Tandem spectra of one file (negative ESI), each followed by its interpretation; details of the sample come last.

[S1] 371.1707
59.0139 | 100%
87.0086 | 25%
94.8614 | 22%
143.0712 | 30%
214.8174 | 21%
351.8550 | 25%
Composition C18H27O8-; not identified further. Confidence 0.98. RT 896 s. Collision energy 30.

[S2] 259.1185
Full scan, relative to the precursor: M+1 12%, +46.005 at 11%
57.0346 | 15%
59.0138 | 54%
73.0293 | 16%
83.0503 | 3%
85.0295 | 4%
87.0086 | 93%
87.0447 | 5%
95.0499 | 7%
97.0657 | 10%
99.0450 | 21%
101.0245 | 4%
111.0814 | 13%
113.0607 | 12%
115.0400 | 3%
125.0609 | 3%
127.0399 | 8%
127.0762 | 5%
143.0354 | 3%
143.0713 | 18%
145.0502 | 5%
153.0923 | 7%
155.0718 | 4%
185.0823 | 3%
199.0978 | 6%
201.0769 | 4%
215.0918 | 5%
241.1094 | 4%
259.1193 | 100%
Composition C12H19O6-; not identified further. Confidence 0.99. RT 897 s. Collision energy 30.

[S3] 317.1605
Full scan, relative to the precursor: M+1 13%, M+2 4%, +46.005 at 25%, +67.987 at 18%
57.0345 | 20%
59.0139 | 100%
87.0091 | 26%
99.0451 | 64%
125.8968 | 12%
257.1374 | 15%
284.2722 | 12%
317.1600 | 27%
Composition C15H25O7-; not identified further. Confidence 0.92. RT 897 s. Collision energy 30.

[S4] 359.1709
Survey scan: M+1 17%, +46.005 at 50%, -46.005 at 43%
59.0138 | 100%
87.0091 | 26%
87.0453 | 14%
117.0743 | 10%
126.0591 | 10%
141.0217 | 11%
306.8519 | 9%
Composition C17H27O8-; not identified further. Confidence 0.97. RT 897 s. Collision energy 30.

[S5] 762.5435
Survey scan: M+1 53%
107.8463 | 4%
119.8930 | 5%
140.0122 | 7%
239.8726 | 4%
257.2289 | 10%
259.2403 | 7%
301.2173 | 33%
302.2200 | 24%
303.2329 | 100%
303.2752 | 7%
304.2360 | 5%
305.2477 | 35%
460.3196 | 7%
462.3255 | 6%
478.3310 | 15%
Likely formula C44H78NO7P ([M-H]-, ion C44H77NO7P-). Class: Glycerophospholipids. Confidence 0.96. RT 897 s. Collision energy 30.

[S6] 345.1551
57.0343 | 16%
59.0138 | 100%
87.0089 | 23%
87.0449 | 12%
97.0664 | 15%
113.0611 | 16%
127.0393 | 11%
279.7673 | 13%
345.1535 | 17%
Composition C16H25O8-; not identified further. Confidence 0.97. RT 897 s. Collision energy 30.

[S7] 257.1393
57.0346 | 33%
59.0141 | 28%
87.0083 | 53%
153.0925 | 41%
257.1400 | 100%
Composition C13H21O5-; not identified further. Confidence 0.99. RT 897 s. Collision energy 30.

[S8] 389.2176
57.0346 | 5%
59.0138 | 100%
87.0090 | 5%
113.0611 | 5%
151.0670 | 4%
Composition C19H33O8-; not identified further. Confidence 0.95. RT 898 s. Collision energy 30.

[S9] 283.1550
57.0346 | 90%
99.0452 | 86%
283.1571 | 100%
Composition C15H23O5-; not identified further. Confidence 0.97. RT 898 s. Collision energy 30.

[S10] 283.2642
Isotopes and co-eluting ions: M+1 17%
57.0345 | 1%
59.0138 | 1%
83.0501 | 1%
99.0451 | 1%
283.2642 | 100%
Composition C18H35O2-; not identified further. May be an in-source fragment. Confidence 0.99. RT 899 s. Collision energy 30.

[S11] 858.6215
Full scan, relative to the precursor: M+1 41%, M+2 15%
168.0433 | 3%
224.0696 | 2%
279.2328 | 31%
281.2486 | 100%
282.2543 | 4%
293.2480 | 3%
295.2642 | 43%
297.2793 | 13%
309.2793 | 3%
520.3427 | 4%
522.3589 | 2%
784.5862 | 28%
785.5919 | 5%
phosphatidylcholine; PC 18:1_19:1; C45H86NO8P; [M+CH3COO]-. Chain lengths come from the fragments; sn-positions and double-bond positions are open. RT 899 s. Collision energy 30.

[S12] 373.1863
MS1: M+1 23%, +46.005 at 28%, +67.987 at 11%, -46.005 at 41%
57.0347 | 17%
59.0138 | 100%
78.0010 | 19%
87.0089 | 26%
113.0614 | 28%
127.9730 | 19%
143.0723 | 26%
Composition C18H29O8-; not identified further. Confidence 0.98. RT 899 s. Collision energy 30.

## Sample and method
Mass spectrometer: Thermo Orbitrap ID-X Tribrid
Preparation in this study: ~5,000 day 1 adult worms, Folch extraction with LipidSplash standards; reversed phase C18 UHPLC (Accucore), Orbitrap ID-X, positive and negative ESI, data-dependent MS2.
Sample metadata: method: negative mode lipidomics, C18; run type: pooled QC; material: Worms; chromatography: Reversed phase; Thermo Accucore Vanquish C18+ UHPLC (100 x 2.1mm, 1.5um)
Data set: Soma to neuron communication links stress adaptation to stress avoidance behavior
